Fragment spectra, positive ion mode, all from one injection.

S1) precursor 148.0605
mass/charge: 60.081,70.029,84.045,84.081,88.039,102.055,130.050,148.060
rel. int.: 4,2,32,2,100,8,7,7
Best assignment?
The ion is C5H10NO4+. Retention time: 0.3 min.
Peaks:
- 84.045 C4H6NO+
- 88.039 C3H6NO2+
- 102.055 C4H8NO2+
- 130.050 C5H8NO3+
- 148.060 C5H10NO4+ precursor

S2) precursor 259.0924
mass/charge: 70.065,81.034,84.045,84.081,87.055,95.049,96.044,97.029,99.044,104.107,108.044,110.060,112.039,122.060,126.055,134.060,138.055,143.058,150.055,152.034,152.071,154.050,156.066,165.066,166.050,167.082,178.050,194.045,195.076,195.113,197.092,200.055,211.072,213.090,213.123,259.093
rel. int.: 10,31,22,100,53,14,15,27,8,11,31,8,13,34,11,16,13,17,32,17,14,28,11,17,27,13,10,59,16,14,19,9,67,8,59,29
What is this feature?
The ion is C10H15N2O6+. Retention time: 0.3 min.
Peaks:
- 70.065 C4H8N+
- 81.034 C5H5O+
- 84.045 C4H6NO+
- 84.081 C5H10N+
- 87.055 C3H7N2O+
- 95.049 C6H7O+
- 96.044 C5H6NO+
- 97.029 C5H5O2+
- 99.044 C5H7O2+
- 108.044 C6H6NO+
- 110.060 C6H8NO+
- 112.039 C5H6NO2+
- 122.060 C7H8NO+
- 126.055 C6H8NO2+
- 134.060 C8H8NO+
- 138.055 C7H8NO2+
- 150.055 C8H8NO2+
- 152.034 C7H6NO3+
- 152.071 C8H10NO2+
- 154.050 C7H8NO3+
- 156.066 C7H10NO3+
- 165.066 C8H9N2O2+
- 166.050 C8H8NO3+
- 167.082 C8H11N2O2+
- 178.050 C9H8NO3+
- 194.045 C9H8NO4+
- 195.076 C9H11N2O3+
- 197.092 C9H13N2O3+
- 200.055 C8H10NO5+
- 211.072 C9H11N2O4+
- 259.093 C10H15N2O6+ precursor

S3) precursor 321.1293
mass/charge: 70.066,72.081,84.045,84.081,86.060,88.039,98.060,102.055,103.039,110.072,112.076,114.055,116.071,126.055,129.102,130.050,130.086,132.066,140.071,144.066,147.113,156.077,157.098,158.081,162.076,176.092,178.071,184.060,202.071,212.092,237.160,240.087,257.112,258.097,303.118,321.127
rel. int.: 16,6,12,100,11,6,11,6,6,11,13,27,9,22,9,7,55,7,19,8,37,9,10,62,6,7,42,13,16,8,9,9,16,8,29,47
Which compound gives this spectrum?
Ion C12H21N2O8+, likely [M+H]+ of C12H20N2O8; structure open. Retention time: 0.3 min.
Structure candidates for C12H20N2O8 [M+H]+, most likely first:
- 0.14 Mugineic acid, O=C(O)C(O)CCNC(C(=O)O)C(O)CN1CCC1C(=O)O
- 0.86 other
Peaks:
- 70.066 C4H8N+
- 72.081 C4H10N+
- 84.045 C4H6NO+
- 84.081 C5H10N+
- 86.060 C4H8NO+
- 88.039 C3H6NO2+
- 98.060 C5H8NO+
- 102.055 C4H8NO2+
- 103.039 C4H7O3+
- 112.076 C6H10NO+
- 114.055 C5H8NO2+
- 116.071 C5H10NO2+
- 126.055 C6H8NO2+
- 129.102 C6H13N2O+
- 130.050 C5H8NO3+
- 130.086 C6H12NO2+
- 132.066 C5H10NO3+
- 140.071 C7H10NO2+
- 144.066 C6H10NO3+
- 147.113 C6H15N2O2+
- 157.098 C7H13N2O2+
- 158.081 C7H12NO3+
- 162.076 C6H12NO4+
- 176.092 C7H14NO4+
- 178.071 C6H12NO5+
- 184.060 C8H10NO4+
- 202.071 C8H12NO5+
- 212.092 C10H14NO4+
- 240.087 C11H14NO5+
- 257.112 C11H17N2O5+
- 258.097 C11H16NO6+
- 303.118 C12H19N2O7+
- 321.127 C12H21N2O8+ precursor

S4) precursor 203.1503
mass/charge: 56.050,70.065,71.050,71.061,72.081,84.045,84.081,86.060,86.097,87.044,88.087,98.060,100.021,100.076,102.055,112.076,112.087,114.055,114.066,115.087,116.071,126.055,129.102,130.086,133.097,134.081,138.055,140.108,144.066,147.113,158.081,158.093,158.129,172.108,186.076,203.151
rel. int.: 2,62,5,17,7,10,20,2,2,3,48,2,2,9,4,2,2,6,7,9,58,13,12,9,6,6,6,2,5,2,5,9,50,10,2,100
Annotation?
Ion C8H19N4O2+, likely [M+H]+ of C8H18N4O2; structure open. Retention time: 0.3 min.
Structure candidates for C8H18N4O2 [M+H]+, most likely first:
- 0.18 Symmetric dimethylarginine, CN=C(NC)NCCCC(N)C(=O)O
- 0.82 other
Peaks:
- 70.065 C4H8N+
- 71.050 C4H7O+
- 71.061 C3H7N2+
- 72.081 C4H10N+
- 84.045 C4H6NO+
- 84.081 C5H10N+
- 87.044 C4H7O2+
- 88.087 C3H10N3+
- 100.076 C5H10NO+
- 102.055 C4H8NO2+
- 114.055 C5H8NO2+
- 114.066 C4H8N3O+
- 115.087 C5H11N2O+
- 116.071 C5H10NO2+
- 129.102 C6H13N2O+
- 130.086 C6H12NO2+
- 133.097 C5H13N2O2+
- 158.093 C6H12N3O2+
- 158.129 C7H16N3O+
- 172.108 C7H14N3O2+
- 203.151 C8H19N4O2+ precursor

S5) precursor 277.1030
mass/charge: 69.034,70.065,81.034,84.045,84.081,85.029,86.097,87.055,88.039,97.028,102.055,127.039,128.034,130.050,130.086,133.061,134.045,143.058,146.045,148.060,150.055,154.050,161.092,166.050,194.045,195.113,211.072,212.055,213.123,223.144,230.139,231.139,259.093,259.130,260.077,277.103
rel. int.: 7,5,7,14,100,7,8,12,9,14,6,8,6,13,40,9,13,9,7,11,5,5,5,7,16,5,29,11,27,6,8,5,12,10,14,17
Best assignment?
Tentative composition C10H17N2O7+. Retention time: 0.3 min.
Peaks:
- 69.034 C4H5O+
- 70.065 C4H8N+
- 81.034 C5H5O+
- 84.045 C4H6NO+
- 84.081 C5H10N+
- 85.029 C4H5O2+
- 86.097 C5H12N+
- 87.055 C3H7N2O+
- 88.039 C3H6NO2+
- 97.028 C5H5O2+
- 102.055 C4H8NO2+
- 127.039 C6H7O3+
- 128.034 C5H6NO3+
- 130.050 C5H8NO3+
- 130.086 C6H12NO2+
- 133.061 C4H9N2O3+
- 134.045 C4H8NO4+
- 146.045 C5H8NO4+
- 148.060 C5H10NO4+
- 150.055 C8H8NO2+
- 154.050 C7H8NO3+
- 161.092 C6H13N2O3+
- 166.050 C8H8NO3+
- 194.045 C9H8NO4+
- 211.072 C9H11N2O4+
- 212.055 C9H10NO5+
- 259.093 C10H15N2O6+
- 260.077 C10H14NO7+
- 277.103 C10H17N2O7+ precursor

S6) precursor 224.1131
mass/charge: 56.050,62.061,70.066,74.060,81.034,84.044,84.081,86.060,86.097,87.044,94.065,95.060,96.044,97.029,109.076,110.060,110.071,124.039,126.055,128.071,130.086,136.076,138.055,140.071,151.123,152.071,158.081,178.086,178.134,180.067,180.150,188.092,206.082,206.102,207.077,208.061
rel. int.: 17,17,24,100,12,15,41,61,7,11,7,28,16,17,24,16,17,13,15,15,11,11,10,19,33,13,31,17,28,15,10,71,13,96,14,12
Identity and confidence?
Ion C8H18NO6+, likely [M+H]+ of C8H17NO6; structure open. Class: Organooxygen compounds. Retention time: 0.3 min.
Structure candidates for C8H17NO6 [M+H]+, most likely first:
- 0.09 O=CC(NCCO)C(O)C(O)C(O)CO (in silico)
- 0.03 3-(2-hydroxyethylamino)-6-(hydroxymethyl)oxane-2,4,5-triol, OCCNC1C(O)OC(CO)C(O)C1O
- 0.88 other
Peaks:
- 56.050 C3H6N+
- 62.061 C2H8NO+
- 70.066 C4H8N+
- 74.060 C3H8NO+
- 81.034 C5H5O+
- 84.044 C4H6NO+
- 84.081 C5H10N+
- 86.060 C4H8NO+
- 86.097 C5H12N+
- 87.044 C4H7O2+
- 94.065 C6H8N+
- 96.044 C5H6NO+
- 97.029 C5H5O2+
- 110.060 C6H8NO+
- 124.039 C6H6NO2+
- 126.055 C6H8NO2+
- 128.071 C6H10NO2+
- 130.086 C6H12NO2+
- 138.055 C7H8NO2+
- 140.071 C7H10NO2+
- 152.071 C8H10NO2+
- 158.081 C7H12NO3+
- 188.092 C8H14NO4+
- 206.102 C8H16NO5+

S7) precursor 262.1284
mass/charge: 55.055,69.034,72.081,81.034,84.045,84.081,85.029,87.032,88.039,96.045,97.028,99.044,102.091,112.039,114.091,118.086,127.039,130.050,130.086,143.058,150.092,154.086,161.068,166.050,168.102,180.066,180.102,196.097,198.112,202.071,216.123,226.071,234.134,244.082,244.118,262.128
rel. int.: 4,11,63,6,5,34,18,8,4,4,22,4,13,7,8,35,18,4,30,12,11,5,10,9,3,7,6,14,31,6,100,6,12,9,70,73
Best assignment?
The ion is C11H20NO6+. Class: Carboxylic acids and derivatives. Retention time: 0.3 min.
Peaks:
- 69.034 C4H5O+
- 72.081 C4H10N+
- 81.034 C5H5O+
- 84.045 C4H6NO+
- 84.081 C5H10N+
- 85.029 C4H5O2+
- 88.039 C3H6NO2+
- 96.045 C5H6NO+
- 97.028 C5H5O2+
- 99.044 C5H7O2+
- 102.091 C5H12NO+
- 112.039 C5H6NO2+
- 114.091 C6H12NO+
- 118.086 C5H12NO2+
- 127.039 C6H7O3+
- 130.086 C6H12NO2+
- 150.092 C9H12NO+
- 154.086 C8H12NO2+
- 166.050 C8H8NO3+
- 180.066 C9H10NO3+
- 180.102 C10H14NO2+
- 196.097 C10H14NO3+
- 198.112 C10H16NO3+
- 202.071 C8H12NO5+
- 216.123 C10H18NO4+
- 234.134 C10H20NO5+
- 244.118 C11H18NO5+
- 262.128 C11H20NO6+ precursor

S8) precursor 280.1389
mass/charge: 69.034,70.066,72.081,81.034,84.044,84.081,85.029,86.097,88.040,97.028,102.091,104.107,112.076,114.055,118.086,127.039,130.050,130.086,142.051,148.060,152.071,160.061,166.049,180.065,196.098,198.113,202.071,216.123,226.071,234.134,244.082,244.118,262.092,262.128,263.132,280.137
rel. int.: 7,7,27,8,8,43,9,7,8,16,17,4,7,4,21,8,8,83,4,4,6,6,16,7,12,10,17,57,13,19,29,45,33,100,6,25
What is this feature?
Ion C11H22NO7+, likely [M+H]+ of C11H21NO7; structure open. Class: Carboxylic acids and derivatives. Retention time: 0.3 min.
Structure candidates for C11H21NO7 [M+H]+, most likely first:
- 0.14 CC(C)C(NCC(=O)C(O)C(O)C(O)CO)C(=O)O
- 0.11 N-(1-Deoxy-1-fructosyl)valine, CC(C)C(NCC1(O)OC(CO)C(O)C1O)C(=O)O
- 0.09 N-(1-deoxy-fructopyranos-1-yl)-valine betaine, CC(C)C(NCC1(O)OCC(O)C(O)C1O)C(=O)O
- 0.66 other
Peaks:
- 69.034 C4H5O+
- 70.066 C4H8N+
- 72.081 C4H10N+
- 81.034 C5H5O+
- 84.044 C4H6NO+
- 84.081 C5H10N+
- 85.029 C4H5O2+
- 86.097 C5H12N+
- 88.040 C3H6NO2+
- 97.028 C5H5O2+
- 102.091 C5H12NO+
- 112.076 C6H10NO+
- 114.055 C5H8NO2+
- 118.086 C5H12NO2+
- 127.039 C6H7O3+
- 130.050 C5H8NO3+
- 130.086 C6H12NO2+
- 148.060 C5H10NO4+
- 152.071 C8H10NO2+
- 160.061 C6H10NO4+
- 166.049 C8H8NO3+
- 180.065 C9H10NO3+
- 196.098 C10H14NO3+
- 198.113 C10H16NO3+
- 202.071 C8H12NO5+
- 216.123 C10H18NO4+
- 234.134 C10H20NO5+
- 244.118 C11H18NO5+
- 262.128 C11H20NO6+
- 280.137 C11H22NO7+ precursor

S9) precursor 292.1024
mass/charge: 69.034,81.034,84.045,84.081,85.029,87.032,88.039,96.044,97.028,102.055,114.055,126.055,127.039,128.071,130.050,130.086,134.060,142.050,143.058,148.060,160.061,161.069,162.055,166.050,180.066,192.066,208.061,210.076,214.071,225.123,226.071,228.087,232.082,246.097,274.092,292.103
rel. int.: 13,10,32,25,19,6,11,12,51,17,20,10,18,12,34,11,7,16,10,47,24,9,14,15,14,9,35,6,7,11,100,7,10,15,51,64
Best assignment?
The ion is C11H18NO8+. Class: Carboxylic acids and derivatives. Retention time: 0.3 min.
Peaks:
- 69.034 C4H5O+
- 81.034 C5H5O+
- 84.045 C4H6NO+
- 84.081 C5H10N+
- 85.029 C4H5O2+
- 88.039 C3H6NO2+
- 96.044 C5H6NO+
- 97.028 C5H5O2+
- 102.055 C4H8NO2+
- 114.055 C5H8NO2+
- 126.055 C6H8NO2+
- 127.039 C6H7O3+
- 128.071 C6H10NO2+
- 130.050 C5H8NO3+
- 130.086 C6H12NO2+
- 134.060 C8H8NO+
- 142.050 C6H8NO3+
- 148.060 C5H10NO4+
- 160.061 C6H10NO4+
- 162.055 C9H8NO2+
- 166.050 C8H8NO3+
- 180.066 C9H10NO3+
- 192.066 C10H10NO3+
- 208.061 C10H10NO4+
- 210.076 C10H12NO4+
- 214.071 C9H12NO5+
- 226.071 C10H12NO5+
- 228.087 C10H14NO5+
- 232.082 C9H14NO6+
- 246.097 C10H16NO6+
- 274.092 C11H16NO7+
- 292.103 C11H18NO8+ precursor

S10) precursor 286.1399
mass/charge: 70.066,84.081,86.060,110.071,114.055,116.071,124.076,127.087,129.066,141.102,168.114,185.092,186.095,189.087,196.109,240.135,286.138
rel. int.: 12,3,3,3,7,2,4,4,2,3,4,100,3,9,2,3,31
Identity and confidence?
The ion is C12H20N3O5+. Retention time: 0.4 min.
Peaks:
- 70.066 C4H8N+
- 114.055 C5H8NO2+
- 124.076 C7H10NO+
- 127.087 C6H11N2O+
- 168.114 C8H14N3O+
- 185.092 C8H13N2O3+
- 189.087 C7H13N2O4+
- 286.138 C12H20N3O5+ precursor

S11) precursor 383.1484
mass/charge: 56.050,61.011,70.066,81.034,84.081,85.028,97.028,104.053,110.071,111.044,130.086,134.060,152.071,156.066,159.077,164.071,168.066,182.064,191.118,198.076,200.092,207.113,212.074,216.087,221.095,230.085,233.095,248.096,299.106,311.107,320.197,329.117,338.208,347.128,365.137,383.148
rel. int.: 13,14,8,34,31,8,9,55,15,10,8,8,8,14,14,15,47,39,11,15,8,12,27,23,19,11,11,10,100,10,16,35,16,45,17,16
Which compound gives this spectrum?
Ion C14H27N2O8S+, likely [M+H]+ of C14H26N2O8S; structure open. Class: Carboxylic acids and derivatives. Retention time: 0.4 min.
Structure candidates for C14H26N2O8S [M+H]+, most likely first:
- 0.09 CSCCC(NCC(=O)C(O)C(O)C(O)CO)C(=O)NC(C)C(=O)O (in silico)
- 0.03 CSCCC(NC(=O)C(C)NCC(=O)C(O)C(O)C(O)CO)C(=O)O (in silico)
- 0.88 other
Peaks:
- 56.050 C3H6N+
- 61.011 C2H5S+
- 70.066 C4H8N+
- 81.034 C5H5O+
- 84.081 C5H10N+
- 85.028 C4H5O2+
- 97.028 C5H5O2+
- 104.053 C4H10NS+
- 111.044 C6H7O2+
- 130.086 C6H12NO2+
- 134.060 C8H8NO+
- 152.071 C8H10NO2+
- 156.066 C7H10NO3+
- 159.077 C6H11N2O3+
- 164.071 C9H10NO2+
- 168.066 C8H10NO3+
- 182.064 C9H12NOS+
- 191.118 C11H15N2O+
- 198.076 C9H12NO4+
- 200.092 C9H14NO4+
- 207.113 C11H15N2O2+
- 216.087 C9H14NO5+
- 221.095 C8H17N2O3S+
- 230.085 C10H16NO3S+
- 233.095 C9H17N2O3S+
- 248.096 C10H18NO4S+
- 299.106 C13H19N2O4S+
- 311.107 C14H19N2O4S+
- 329.117 C14H21N2O5S+
- 347.128 C14H23N2O6S+
- 365.137 C14H25N2O7S+
- 383.148 C14H27N2O8S+ precursor

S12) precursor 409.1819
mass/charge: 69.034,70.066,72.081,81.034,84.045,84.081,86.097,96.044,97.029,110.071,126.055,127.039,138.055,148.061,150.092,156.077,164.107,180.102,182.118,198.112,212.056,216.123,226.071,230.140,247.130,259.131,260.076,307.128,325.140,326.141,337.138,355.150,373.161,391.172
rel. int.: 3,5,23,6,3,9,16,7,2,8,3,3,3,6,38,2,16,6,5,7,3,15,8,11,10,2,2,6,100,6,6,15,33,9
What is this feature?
Ion C16H29N2O10+, likely [M+H]+ of C16H28N2O10; structure open. Retention time: 0.4 min.
Structure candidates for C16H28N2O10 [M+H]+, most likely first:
- 0.11 N-(1-deoxyfructos-1-yl)-valyl-glutamate, CC(C)C(NCC1(O)OCC(O)C(O)C1O)C(=O)NC(CCC(=O)O)C(=O)O
- 0.03 N-(1-deoxyfructos-1-yl)-isoleucyl-aspartate, CCC(C)C(NCC1(O)OCC(O)C(O)C1O)C(=O)NC(CC(=O)O)C(=O)O
- 0.03 CC(C)C(NCC(=O)C(O)C(O)C(O)CO)C(=O)NC(CCC(=O)O)C(=O)O (in silico)
- 0.83 other
Peaks:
- 70.066 C4H8N+
- 72.081 C4H10N+
- 81.034 C5H5O+
- 84.081 C5H10N+
- 86.097 C5H12N+
- 96.044 C5H6NO+
- 148.061 C5H10NO4+
- 150.092 C9H12NO+
- 164.107 C10H14NO+
- 180.102 C10H14NO2+
- 182.118 C10H16NO2+
- 198.112 C10H16NO3+
- 216.123 C10H18NO4+
- 247.130 C10H19N2O5+
- 307.128 C15H19N2O5+
- 325.140 C15H21N2O6+
- 337.138 C16H21N2O6+
- 355.150 C16H23N2O7+
- 373.161 C16H25N2O8+
- 391.172 C16H27N2O9+

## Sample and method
Organism: Mus musculus
MS platform: Q Exactive
Method: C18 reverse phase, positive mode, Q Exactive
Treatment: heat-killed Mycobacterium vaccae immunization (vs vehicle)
Material: feces
Setting: normal light:dark cycle
Strain: C57BL/6N
Latitude and longitude as deposited: 40.10 N, 107.25 W
Social defeat: SD
Time: day 62
Study: ONR Primary - Stool
Tags: GNPS, stool, sleep, metabolomics
